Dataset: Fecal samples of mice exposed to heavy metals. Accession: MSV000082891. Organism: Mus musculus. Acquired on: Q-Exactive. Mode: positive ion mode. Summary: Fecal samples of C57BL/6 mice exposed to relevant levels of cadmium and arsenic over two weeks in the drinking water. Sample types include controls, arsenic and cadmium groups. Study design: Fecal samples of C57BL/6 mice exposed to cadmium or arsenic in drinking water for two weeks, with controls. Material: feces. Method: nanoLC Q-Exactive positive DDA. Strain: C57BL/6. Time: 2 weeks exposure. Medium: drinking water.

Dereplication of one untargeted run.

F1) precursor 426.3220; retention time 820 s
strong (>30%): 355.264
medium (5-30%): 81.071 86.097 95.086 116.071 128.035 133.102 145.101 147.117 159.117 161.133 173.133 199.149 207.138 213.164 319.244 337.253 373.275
Ion formula C24H44NO5+; adduct and structure open. Confidence 1.00.

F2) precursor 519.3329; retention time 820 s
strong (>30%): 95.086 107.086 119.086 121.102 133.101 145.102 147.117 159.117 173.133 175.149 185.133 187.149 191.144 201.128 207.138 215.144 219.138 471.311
Fragments: 471.311 C29H43O5+, 219.138 C14H19O2+, 173.133 C13H17+. Ion C30H47O7+, likely [M+H]+ of C30H46O7; structure open. Confidence 0.95.

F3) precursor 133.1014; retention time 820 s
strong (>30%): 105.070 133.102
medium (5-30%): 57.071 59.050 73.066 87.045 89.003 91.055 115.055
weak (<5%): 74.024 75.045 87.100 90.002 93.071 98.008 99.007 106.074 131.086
Fragments: 105.070 C8H9+, 91.055 C7H7+, 57.071 C4H9+. Ion formula C10H13+; adduct and structure open. Confidence 1.00.

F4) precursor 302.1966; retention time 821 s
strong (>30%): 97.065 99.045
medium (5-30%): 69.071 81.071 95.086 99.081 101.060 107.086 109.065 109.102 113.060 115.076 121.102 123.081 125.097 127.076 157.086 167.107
Peaks explained: 99.045 C5H7O2+, 97.065 C6H9O+. Ion C15H28NO5+, likely [M+NH4]+ of C15H24O5; structure open. Confidence 0.96.

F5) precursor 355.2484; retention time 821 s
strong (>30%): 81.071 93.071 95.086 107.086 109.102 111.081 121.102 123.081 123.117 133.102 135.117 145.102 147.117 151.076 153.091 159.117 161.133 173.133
Fragments: 159.117 C12H15+, 95.086 C7H11+, 81.071 C6H9+. Best ion formula, uncertain: C20H35O5+. Confidence 0.80.

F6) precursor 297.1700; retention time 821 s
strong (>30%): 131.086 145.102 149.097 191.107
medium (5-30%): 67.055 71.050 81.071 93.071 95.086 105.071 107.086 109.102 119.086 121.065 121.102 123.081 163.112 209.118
Main product ions: 149.097 C10H13O+, 145.102 C11H13+, 131.086 C10H11+. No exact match. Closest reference: 12-hydroxyjasmonic acid, O=C(O)CC1CCC(=O)C1CC=CCCO ([M+H]+ 227.1278), shifted by +70.0419 (+C4H6O). That gives C16H24O5 ([M+H]+). The scaffold is a hypothesis.

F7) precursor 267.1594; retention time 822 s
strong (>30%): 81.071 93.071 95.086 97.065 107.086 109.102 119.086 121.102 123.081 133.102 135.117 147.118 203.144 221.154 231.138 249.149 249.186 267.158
Fragment formulas: 231.138 C15H19O2+, 203.144 C14H19O+, 121.102 C9H13+, 95.086 C7H11+. Ion formula C15H23O4+; adduct and structure open. Confidence 1.00.

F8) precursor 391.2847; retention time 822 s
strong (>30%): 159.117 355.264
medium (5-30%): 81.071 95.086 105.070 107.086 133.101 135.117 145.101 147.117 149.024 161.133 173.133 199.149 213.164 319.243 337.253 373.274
Fragment formulas: 355.264 C24H35O2+, 159.117 C12H15+. Ion C24H39O4+, likely [M+H]+ of C24H38O4; structure open. Confidence 0.81.
Possible structures for C24H38O4 [M+H]+ (probability): 3beta,6beta-Dihydroxychol-4-en-24-oic Acid, CC(CCC(=O)O)C1CCC2C3CC(O)C4=CC(O)CCC4(C)C3CCC12C 0.06; 3beta,7beta-Dihydroxychol-5-en-24-oic Acid, CC(CCC(=O)O)C1CCC2C3C(O)C=C4CC(O)CCC4(C)C3CCC12C 0.06; something else 0.88

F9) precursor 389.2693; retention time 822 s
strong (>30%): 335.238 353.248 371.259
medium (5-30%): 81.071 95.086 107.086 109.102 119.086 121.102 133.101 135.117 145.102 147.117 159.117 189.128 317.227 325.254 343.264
Fragment formulas: 371.259 C24H35O3+, 353.248 C24H33O2+. Ion formula C24H37O4+; adduct and structure open. Confidence 1.00.
Possible structures (probability): CC(CCC(=O)O)C1CCC2C3C(=O)C(O)C4CC(O)CCC4(C)C3CCC12C as [M+H-H2O]+ 0.30; 9(11),(5beta)-Cholenic acid-3alpha-ol-12-one, CC(CCC(=O)O)C1CCC2C3CCC4CC(O)CCC4(C)C3=CC(=O)C12C as [M+H]+ 0.07; 3beta-Hydroxy-11-oxo-5beta-chol-8-en-24-oic Acid, CC(CCC(=O)O)C1CCC2C3=C(C(=O)CC21C)C1(C)CCC(O)CC1CC3 as [M+H]+ 0.05; 3,6-Diketocholanic acid, CC(CCC(=O)O)C1CCC2C3CC(=O)C4CC(=O)CCC4(C)C3CCC12C as [M+H]+ 0.04; something else 0.54

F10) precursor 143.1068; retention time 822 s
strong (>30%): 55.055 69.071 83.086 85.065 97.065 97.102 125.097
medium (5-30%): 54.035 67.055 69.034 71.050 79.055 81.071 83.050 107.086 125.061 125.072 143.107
Ion formula C8H15O2+; adduct and structure open. Confidence 1.00.

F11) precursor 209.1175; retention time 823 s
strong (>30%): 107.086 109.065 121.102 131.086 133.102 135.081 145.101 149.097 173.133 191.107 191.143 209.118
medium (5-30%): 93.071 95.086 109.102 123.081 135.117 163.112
Fragment formulas: 131.086 C10H11+, 109.065 C7H9O+. Ion formula C12H17O3+; adduct and structure open. Confidence 0.99. Co-elutes with F6, which gives this ion as a fragment: possibly formed in the source.

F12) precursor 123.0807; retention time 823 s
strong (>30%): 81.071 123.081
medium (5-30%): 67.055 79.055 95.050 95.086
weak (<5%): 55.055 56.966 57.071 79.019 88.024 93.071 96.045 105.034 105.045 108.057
Fragments: 95.086 C7H11+, 81.071 C6H9+, 79.055 C6H7+. Ion formula C8H11O+; adduct and structure open. Confidence 1.00.

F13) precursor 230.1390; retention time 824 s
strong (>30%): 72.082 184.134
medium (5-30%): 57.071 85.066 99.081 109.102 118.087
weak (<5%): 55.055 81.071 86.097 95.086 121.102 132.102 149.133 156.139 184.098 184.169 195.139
Fragment formulas: 184.134 C10H18NO2+, 118.087 C5H12NO2+, 85.066 C5H9O+, 72.082 C4H10N+. Ion C11H20NO4+, likely [M+H]+ of C11H19NO4; structure open. Class: Carboxylic acids and derivatives. Confidence 0.99.
Possible structures for C11H19NO4 [M+H]+ (probability): 3-methyl-2-[(4-methyl-2-oxopentanoyl)amino]butanoic acid, CC(C)CC(=O)C(=O)NC(C(=O)O)C(C)C (in silico) 0.06; CCC(C)C(=O)C(=O)NC(C(=O)O)C(C)C (in silico) 0.05; CCCCC(=O)C(=O)NC(C(=O)O)C(C)C (in silico) 0.04; something else 0.85

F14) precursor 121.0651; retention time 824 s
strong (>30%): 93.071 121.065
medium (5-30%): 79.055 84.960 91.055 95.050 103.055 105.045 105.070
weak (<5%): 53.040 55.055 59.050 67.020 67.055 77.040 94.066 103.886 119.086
Fragment formulas: 103.055 C8H7+, 95.050 C6H7O+, 93.071 C7H9+, 91.055 C7H7+, 79.055 C6H7+. Ion formula C8H9O+; adduct and structure open. Class: Benzene and substituted derivatives. Confidence 1.00.

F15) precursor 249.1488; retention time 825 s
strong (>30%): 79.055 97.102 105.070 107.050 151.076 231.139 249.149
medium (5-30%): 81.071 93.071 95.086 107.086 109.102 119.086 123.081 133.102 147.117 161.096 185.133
Assigned ions: 231.139 C15H19O2+, 151.076 C9H11O2+, 107.050 C7H7O+, 105.070 C8H9+, 97.102 C7H13+, 79.055 C6H7+. Ion formula C15H21O3+; adduct and structure open. Confidence 1.00.

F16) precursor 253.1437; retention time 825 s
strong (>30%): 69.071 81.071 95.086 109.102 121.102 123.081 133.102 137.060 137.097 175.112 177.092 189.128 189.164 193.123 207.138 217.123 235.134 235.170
Assigned ions: 217.123 C14H17O2+, 109.102 C8H13+. Ion formula C14H21O4+; adduct and structure open. Confidence 1.00.

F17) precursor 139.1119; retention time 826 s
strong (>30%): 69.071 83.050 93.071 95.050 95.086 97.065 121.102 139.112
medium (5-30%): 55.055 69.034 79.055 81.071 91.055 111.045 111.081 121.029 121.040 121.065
Main product ions: 121.102 C9H13+, 97.065 C6H9O+, 95.050 C6H7O+, 93.071 C7H9+, 83.050 C5H7O+, 69.071 C5H9+. Ion formula C9H15O+; adduct and structure open. Confidence 1.00.

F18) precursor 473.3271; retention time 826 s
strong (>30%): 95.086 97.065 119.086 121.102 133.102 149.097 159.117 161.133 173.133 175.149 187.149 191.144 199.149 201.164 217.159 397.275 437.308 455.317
Main product ions: 199.149 C15H19+, 187.149 C14H19+, 173.133 C13H17+, 161.133 C12H17+, 159.117 C12H15+, 97.065 C6H9O+. Level 3: related to the [M+H]+ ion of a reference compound, C=C(C)C1CCC2(C(=O)O)CCC3(C)C(CCC4C5(C)CCC(=O)C(C)(C)C5C(O)CC43C)C12, with +O -CH2 (+1.9793 Da). That gives C29H44O5 ([M+H]+). Treat the relationship as a lead only.

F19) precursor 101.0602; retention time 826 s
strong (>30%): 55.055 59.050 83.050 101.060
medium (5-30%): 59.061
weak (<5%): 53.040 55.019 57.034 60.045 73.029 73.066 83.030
Fragment formulas: 83.050 C5H7O+, 59.050 C3H7O+, 55.055 C4H7+. Ion C5H9O2+, likely [M+H]+ of C5H8O2; structure open. Class: Lactones. Confidence 0.96.
Possible structures for C5H8O2 [M+H]+ (probability): 5-valerolactone, O=C1CCCCO1 0.47; pent-2-enoic acid, CCC=CC(=O)O 0.09; 4-ethyloxetan-2-one, CCC1CC(=O)O1 0.05; something else 0.39

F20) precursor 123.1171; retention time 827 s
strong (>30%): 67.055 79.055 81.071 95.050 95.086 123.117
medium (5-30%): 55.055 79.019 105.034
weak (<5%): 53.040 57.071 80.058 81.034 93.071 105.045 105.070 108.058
Peaks explained: 81.071 C6H9+, 79.055 C6H7+, 67.055 C5H7+. Ion formula C9H15+; adduct and structure open. Confidence 1.00.

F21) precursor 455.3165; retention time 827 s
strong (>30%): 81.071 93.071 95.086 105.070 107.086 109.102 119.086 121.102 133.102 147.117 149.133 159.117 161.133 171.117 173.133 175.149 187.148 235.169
Main product ions: 147.117 C11H15+, 107.086 C8H11+. Ion formula C29H43O4+; adduct and structure open. Confidence 1.00.

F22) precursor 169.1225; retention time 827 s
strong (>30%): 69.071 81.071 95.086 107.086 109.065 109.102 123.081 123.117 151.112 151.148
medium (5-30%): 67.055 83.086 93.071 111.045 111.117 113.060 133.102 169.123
Ion formula C10H17O2+; adduct and structure open. Confidence 1.00.

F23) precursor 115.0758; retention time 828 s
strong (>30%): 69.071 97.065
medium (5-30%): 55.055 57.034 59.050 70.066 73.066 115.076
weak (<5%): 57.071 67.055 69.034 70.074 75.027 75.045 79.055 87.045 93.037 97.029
Fragments: 97.065 C6H9O+, 73.066 C4H9O+, 69.071 C5H9+, 59.050 C3H7O+, 57.034 C3H5O+, 55.055 C4H7+. Ion formula C6H11O2+; adduct and structure open. Confidence 1.00.

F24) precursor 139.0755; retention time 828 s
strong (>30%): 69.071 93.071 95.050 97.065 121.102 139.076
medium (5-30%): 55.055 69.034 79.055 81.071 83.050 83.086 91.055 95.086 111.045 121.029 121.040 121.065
Ion formula C8H11O2+; adduct and structure open. Confidence 1.00.

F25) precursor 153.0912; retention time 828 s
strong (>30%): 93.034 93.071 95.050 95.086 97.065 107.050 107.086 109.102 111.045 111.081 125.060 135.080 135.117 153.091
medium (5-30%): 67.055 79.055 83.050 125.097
Peaks explained: 111.081 C7H11O+, 93.071 C7H9+. Ion formula C9H13O2+; adduct and structure open. Confidence 1.00.

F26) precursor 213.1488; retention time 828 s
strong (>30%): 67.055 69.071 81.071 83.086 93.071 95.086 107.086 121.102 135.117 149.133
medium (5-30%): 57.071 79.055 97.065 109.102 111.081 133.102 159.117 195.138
Ion formula C12H21O3+; adduct and structure open. Confidence 1.00.

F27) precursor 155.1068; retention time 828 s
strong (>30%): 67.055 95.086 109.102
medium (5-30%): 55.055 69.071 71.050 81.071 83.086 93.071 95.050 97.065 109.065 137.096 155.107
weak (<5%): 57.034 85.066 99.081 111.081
Assigned ions: 109.102 C8H13+, 67.055 C5H7+. Ion formula C9H15O2+; adduct and structure open. Confidence 1.00.

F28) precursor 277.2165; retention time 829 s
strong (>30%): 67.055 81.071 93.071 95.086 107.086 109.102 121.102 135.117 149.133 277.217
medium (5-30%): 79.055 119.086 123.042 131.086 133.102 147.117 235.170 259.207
Peaks explained: 135.117 C10H15+, 121.102 C9H13+, 93.071 C7H9+. Ion formula C18H29O2+; adduct and structure open. Confidence 1.00.

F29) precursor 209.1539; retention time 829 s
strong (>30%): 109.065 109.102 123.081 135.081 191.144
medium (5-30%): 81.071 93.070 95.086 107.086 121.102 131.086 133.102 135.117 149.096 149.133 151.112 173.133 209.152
Peaks explained: 191.144 C13H19O+, 109.065 C7H9O+. Ion formula C13H21O2+; adduct and structure open. Confidence 1.00.
